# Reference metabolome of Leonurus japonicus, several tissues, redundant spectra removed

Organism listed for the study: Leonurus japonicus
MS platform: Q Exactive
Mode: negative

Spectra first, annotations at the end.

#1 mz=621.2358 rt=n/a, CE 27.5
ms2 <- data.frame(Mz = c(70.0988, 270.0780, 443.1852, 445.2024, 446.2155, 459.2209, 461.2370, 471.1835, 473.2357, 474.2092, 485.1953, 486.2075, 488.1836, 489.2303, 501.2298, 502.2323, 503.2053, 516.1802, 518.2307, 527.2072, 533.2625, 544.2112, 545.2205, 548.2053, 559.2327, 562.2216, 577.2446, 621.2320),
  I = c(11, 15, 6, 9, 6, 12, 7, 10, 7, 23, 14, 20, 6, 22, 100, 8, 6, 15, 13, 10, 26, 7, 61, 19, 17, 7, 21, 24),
  ion = c(NA, "C15H12NO4-", NA, "C28H29O5-", NA, NA, NA, NA, NA, "C32H28NO3-", "C28H27N3O5-•", "C33H28NO3-", "C27H26N3O6-", NA, NA, NA, NA, "C31H24N4O4-•", NA, "C32H31O7- (C3H2N4 lost)", NA, "C30H30N3O7- (C5H3N lost)", "C33H29N4O4- (C2H4O3 lost)", NA, NA, NA, "C34H33N4O5- (CO2 lost)", "C35H33N4O7- (precursor)"))
#2 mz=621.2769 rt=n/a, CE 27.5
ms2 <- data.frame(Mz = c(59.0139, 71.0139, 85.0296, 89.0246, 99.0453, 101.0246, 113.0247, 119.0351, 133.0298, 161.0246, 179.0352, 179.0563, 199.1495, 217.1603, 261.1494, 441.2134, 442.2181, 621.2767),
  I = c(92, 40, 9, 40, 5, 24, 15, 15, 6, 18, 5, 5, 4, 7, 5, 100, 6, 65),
  ion = c("C2H3O2-", "C3H3O2-", "C4H5O2-", "C3H5O3-", "C5H7O2-", "C4H5O3-", "C5H5O3-", "C4H7O4-", "C8H5O2-", "C9H5O3-", "C9H7O4-", "C6H11O6-", "C15H19-", "C15H21O-", "C16H21O3-", "C22H33O9-", NA, "C28H45O15- (precursor)"))
#3 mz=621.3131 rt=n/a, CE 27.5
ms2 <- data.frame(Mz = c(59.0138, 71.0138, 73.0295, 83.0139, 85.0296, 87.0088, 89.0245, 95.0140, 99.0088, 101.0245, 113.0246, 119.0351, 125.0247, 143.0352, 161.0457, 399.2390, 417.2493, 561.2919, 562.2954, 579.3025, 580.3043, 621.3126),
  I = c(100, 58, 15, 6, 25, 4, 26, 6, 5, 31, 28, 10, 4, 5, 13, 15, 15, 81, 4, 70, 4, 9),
  ion = c("C2H3O2-", "C3H3O2-", "C3H5O2-", "C4H3O2-", "C4H5O2-", "C3H3O3-", "C3H5O3-", "C5H3O2-", "C4H3O3-", "C4H5O3-", "C5H5O3-", "C4H7O4-", "C6H5O3-", "C6H7O4-", "C6H9O5-", "C21H35O7-", "C21H37O8-", "C27H45O12- (C2H4O2 lost)", NA, "C27H47O13- (C2H2O lost)", NA, "C29H49O14- (precursor)"))
#4 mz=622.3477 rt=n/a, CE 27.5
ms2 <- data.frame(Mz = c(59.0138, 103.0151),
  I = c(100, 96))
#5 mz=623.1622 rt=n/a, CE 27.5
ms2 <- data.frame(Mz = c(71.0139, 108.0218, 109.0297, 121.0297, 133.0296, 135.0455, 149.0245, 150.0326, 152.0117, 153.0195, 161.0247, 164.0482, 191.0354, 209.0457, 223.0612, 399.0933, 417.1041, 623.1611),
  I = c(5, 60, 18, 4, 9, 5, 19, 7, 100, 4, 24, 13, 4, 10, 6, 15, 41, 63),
  ion = c("C3H3O2-", "C6H4O2-•", "C6H5O2-", "C7H5O2-", "C8H5O2-", "C8H7O2-", "C8H5O3-", NA, "C7H4O4-•", "C7H5O4-", "C9H5O3-", "C9H8O3-•", "C10H7O4-", "C10H9O5-", "C11H11O5-", "C17H19O11-", "C17H21O12-", "C28H31O16- (precursor)"))
#6 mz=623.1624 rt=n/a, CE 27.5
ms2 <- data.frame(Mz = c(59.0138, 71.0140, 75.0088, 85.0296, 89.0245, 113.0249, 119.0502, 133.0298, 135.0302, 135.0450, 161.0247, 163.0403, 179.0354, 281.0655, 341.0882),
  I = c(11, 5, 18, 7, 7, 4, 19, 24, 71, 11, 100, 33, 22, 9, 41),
  ion = c("C2H3O2-", "C3H3O2-", "C2H3O3-", "C4H5O2-", "C3H5O3-", "C5H5O3-", "C8H7O-", "C8H5O2-", "C4H7O5-", "C8H7O2-", "C9H5O3-", "C9H7O3-", "C9H7O4-", NA, "C15H17O9-"))
#7 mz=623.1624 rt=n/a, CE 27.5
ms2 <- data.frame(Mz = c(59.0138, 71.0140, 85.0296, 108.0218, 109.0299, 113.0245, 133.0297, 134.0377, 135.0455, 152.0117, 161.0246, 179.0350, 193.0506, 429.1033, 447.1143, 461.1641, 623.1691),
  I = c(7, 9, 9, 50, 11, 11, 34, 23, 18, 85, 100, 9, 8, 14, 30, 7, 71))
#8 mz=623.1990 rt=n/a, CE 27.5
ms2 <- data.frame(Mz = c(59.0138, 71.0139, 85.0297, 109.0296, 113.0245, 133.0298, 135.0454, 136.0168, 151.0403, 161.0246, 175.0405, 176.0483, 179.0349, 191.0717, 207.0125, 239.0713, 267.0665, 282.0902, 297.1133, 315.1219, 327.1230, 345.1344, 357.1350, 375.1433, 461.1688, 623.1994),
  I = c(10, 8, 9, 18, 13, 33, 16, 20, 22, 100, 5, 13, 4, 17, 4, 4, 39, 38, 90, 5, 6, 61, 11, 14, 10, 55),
  ion = c("C2H3O2-", "C3H3O2-", "C4H5O2-", "C6H5O2-", "C5H5O3-", "C8H5O2-", "C8H7O2-", "C7H4O3-•", "C8H7O3-", "C9H5O3-", "C10H7O3-", "C10H8O3-•", "C9H7O4-", "C11H11O3-", NA, "C15H11O3-", "C16H11O4-", "C17H14O4-•", "C18H17O4-", NA, NA, "C19H21O6-", "C20H21O6-", NA, NA, "C29H35O15- (precursor)"))
#9 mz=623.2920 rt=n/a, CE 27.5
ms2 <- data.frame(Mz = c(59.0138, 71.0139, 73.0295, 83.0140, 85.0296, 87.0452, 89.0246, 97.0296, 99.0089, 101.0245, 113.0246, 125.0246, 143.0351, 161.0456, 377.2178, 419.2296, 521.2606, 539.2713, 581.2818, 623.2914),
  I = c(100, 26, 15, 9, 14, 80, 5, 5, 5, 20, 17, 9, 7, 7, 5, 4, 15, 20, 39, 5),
  ion = c("C2H3O2-", "C3H3O2-", "C3H5O2-", "C4H3O2-", "C4H5O2-", "C4H7O2-", "C3H5O3-", "C5H5O2-", "C4H3O3-", "C4H5O3-", "C5H5O3-", "C6H5O3-", "C6H7O4-", "C6H9O5-", "C18H33O8-", "C20H35O9-", "C24H41O12-", "C24H43O13- (C4H4O2 lost)", "C26H45O14- (C2H2O lost)", "C28H47O15- (precursor)"))
#10 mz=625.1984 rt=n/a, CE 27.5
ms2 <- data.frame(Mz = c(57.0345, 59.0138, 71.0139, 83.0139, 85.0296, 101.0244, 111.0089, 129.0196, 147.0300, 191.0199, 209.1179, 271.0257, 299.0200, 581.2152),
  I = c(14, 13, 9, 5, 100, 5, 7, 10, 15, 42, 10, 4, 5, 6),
  ion = c("C3H5O-", "C2H3O2-", "C3H3O2-", "C4H3O2-", "C4H5O2-", "C4H5O3-", "C5H3O3-", "C5H5O4-", "C5H7O5-", "C6H7O7-", "C12H17O3-", NA, NA, NA))
#11 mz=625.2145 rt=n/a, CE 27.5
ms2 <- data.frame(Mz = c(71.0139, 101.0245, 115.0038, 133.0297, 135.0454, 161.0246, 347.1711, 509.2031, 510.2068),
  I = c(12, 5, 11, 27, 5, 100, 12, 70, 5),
  ion = c("C3H3O2-", "C4H5O3-", "C4H3O4-", "C8H5O2-", "C8H7O2-", "C9H5O3-", "C16H27O8-", "C25H33O11-", NA))
#12 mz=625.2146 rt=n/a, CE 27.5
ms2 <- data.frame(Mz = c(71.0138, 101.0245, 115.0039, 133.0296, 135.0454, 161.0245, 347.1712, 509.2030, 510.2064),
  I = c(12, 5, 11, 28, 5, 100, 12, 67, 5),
  ion = c("C3H3O2-", "C4H5O3-", "C4H3O4-", "C8H5O2-", "C8H7O2-", "C9H5O3-", "C16H27O8-", "C25H33O11-", NA))
#13 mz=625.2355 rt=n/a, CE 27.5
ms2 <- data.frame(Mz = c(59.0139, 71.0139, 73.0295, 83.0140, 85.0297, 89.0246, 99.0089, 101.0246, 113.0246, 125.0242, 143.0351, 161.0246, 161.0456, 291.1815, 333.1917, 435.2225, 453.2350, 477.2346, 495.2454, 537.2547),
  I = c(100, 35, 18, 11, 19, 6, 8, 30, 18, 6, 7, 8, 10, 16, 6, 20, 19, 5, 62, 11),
  ion = c("C2H3O2-", "C3H3O2-", "C3H5O2-", "C4H3O2-", "C4H5O2-", "C3H5O3-", "C4H3O3-", "C4H5O3-", "C5H5O3-", "C6H5O3-", "C6H7O4-", "C9H5O3-", "C6H9O5-", "C14H27O6-", "C16H29O7-", NA, "C20H37O11-", "C22H37O11-", "C22H39O12-", "C24H41O13- (C2O4 lost)"))
#14 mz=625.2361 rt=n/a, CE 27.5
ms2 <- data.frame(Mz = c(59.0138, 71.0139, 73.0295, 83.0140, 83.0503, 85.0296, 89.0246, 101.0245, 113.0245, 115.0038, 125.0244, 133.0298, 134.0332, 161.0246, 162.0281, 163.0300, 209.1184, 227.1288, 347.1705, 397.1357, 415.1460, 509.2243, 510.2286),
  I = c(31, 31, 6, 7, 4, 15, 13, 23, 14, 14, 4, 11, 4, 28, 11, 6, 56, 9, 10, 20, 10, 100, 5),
  ion = c("C2H3O2-", "C3H3O2-", "C3H5O2-", "C4H3O2-", "C5H7O-", "C4H5O2-", "C3H5O3-", "C4H5O3-", "C5H5O3-", "C4H3O4-", "C6H5O3-", "C8H5O2-", NA, "C9H5O3-", NA, NA, "C12H17O3-", "C12H19O4-", "C16H27O8-", "C15H25O12-", "C15H27O13-", "C22H37O13-", NA))
#15 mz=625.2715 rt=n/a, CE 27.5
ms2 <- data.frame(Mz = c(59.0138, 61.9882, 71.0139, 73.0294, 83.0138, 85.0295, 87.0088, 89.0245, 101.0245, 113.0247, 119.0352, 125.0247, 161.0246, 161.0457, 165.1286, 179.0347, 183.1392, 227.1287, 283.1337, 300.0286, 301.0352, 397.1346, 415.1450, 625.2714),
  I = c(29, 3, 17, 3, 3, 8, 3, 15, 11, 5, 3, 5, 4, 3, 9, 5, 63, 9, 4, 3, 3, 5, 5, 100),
  ion = c("C2H3O2-", NA, "C3H3O2-", "C3H5O2-", "C4H3O2-", "C4H5O2-", "C3H3O3-", "C3H5O3-", "C4H5O3-", "C5H5O3-", "C4H7O4-", "C6H5O3-", "C9H5O3-", "C6H9O5-", "C11H17O-", "C9H7O4-", "C11H19O2-", "C12H19O4-", "C18H19O3-", NA, "C15H9O7-", "C15H25O12-", "C15H27O13-", "C27H45O16- (precursor)"))
#16 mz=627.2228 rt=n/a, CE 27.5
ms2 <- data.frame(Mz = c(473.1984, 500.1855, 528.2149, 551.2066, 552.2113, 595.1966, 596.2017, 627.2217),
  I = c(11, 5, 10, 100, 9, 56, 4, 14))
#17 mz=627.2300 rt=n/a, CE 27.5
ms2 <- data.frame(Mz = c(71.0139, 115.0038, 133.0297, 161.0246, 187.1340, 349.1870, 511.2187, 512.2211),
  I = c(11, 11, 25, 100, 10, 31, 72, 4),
  ion = c("C3H3O2-", "C4H3O4-", "C8H5O2-", "C9H5O3-", "C10H19O3-", "C16H29O8-", "C25H35O11-", NA))
#18 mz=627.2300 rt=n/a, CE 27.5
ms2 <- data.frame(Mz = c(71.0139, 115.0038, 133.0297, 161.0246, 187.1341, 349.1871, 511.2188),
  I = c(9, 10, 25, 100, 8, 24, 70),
  ion = c("C3H3O2-", "C4H3O4-", "C8H5O2-", "C9H5O3-", "C10H19O3-", "C16H29O8-", "C25H35O11-"))
#19 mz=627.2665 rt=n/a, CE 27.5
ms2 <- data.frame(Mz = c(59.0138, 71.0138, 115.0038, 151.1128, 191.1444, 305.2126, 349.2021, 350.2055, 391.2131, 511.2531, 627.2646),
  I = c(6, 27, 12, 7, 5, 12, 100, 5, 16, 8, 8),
  ion = c("C2H3O2-", "C3H3O2-", "C4H3O4-", "C10H15O-", "C13H19O-", "C19H29O3-", "C20H29O5-", NA, "C22H31O6-", NA, "C30H43O14- (precursor)"))
#20 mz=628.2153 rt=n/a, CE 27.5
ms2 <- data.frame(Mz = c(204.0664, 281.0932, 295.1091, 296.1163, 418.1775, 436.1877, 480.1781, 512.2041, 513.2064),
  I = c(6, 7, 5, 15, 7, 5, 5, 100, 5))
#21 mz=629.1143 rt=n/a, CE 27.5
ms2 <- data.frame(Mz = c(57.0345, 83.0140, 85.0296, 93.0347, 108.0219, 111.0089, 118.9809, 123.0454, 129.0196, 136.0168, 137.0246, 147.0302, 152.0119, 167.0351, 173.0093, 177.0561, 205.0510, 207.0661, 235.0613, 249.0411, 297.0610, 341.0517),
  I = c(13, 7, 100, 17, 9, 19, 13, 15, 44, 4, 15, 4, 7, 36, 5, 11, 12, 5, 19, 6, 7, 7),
  ion = c("C3H5O-", "C4H3O2-", "C4H5O2-", "C6H5O-", NA, "C5H3O3-", NA, "C7H7O2-", "C5H5O4-", NA, "C7H5O3-", "C5H7O5-", NA, "C8H7O4-", "C6H5O6-", "C10H9O3-", "C11H9O4-", "C11H11O4-", "C12H11O5-", "C12H9O6-", NA, "C14H13O10-"))
#22 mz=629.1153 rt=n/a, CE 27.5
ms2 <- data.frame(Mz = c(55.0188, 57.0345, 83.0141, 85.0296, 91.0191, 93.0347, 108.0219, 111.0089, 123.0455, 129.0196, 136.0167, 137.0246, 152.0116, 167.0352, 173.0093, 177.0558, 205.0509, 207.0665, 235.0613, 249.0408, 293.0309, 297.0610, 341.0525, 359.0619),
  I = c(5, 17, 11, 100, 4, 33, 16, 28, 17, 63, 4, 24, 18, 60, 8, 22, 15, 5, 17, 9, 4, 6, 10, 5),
  ion = c("C3H3O-", "C3H5O-", "C4H3O2-", "C4H5O2-", NA, "C6H5O-", "C6H4O2-•", "C5H3O3-", "C7H7O2-", "C5H5O4-", NA, "C7H5O3-", "C7H4O4-•", "C8H7O4-", "C6H5O6-", "C10H9O3-", "C11H9O4-", "C11H11O4-", "C12H11O5-", "C12H9O6-", "C13H9O8-", "C13H13O8-", "C14H13O10-", "C14H15O11-"))

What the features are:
1 (621.2358): Likely formula C35H34N4O7 ([M-H]-, ion C35H33N4O7-). Class: Tetrapyrroles and derivatives.
2 (621.2769): Level 4: C28H45O15-.
3 (621.3131): Composition C29H49O14-; not identified further.
4 (622.3477): Unassigned.
5 (623.1622): Likely formula C28H32O16 ([M-H]-, ion C28H31O16-). Estimated probability 0.94.
Possible structures for C28H32O16 [M-H]- (probability): 0.14 COc1cc(C=CC(=O)OCC2(O)COC(OC3C(Oc4ccc(O)c(C(=O)O)c4)OCC(O)C3O)C2O)cc(OC)c1O (in silico) | 0.86 other
6 (623.1624): Likely formula C28H32O16 ([M-H]-, ion C28H31O16-). Estimated probability 0.85.
7 (623.1624): Unknown.
8 (623.1990): Likely formula C29H36O15 ([M-H]-, ion C29H35O15-). Class: Lignan glycosides. Estimated probability 0.91.
9 (623.2920): Composition C28H47O15-; not identified further. Estimated probability 1.00.
10 (625.1984): Ion formula probably C25H37O18-.
11 (625.2145): Likely formula C29H38O15 ([M-H]-, ion C29H37O15-).
12 (625.2146): Likely formula C29H38O15 ([M-H]-, ion C29H37O15-).
13 (625.2355): Ion formula probably C26H41O17-.
14 (625.2361): Composition C26H41O17-; not identified further.
15 (625.2715): Composition C27H45O16-; not identified further.
16 (627.2228): No annotation.
17 (627.2300): Composition C29H39O15-; not identified further.
18 (627.2300): Composition C29H39O15-; not identified further.
19 (627.2665): Likely formula C30H44O14 ([M-H]-, ion C30H43O14-). Estimated probability 0.97.
20 (628.2153): No annotation.
21 (629.1143): Likely formula C29H26O16 ([M-H]-, ion C29H25O16-). Estimated probability 1.00.
22 (629.1153): Likely formula C29H26O16 ([M-H]-, ion C29H25O16-).
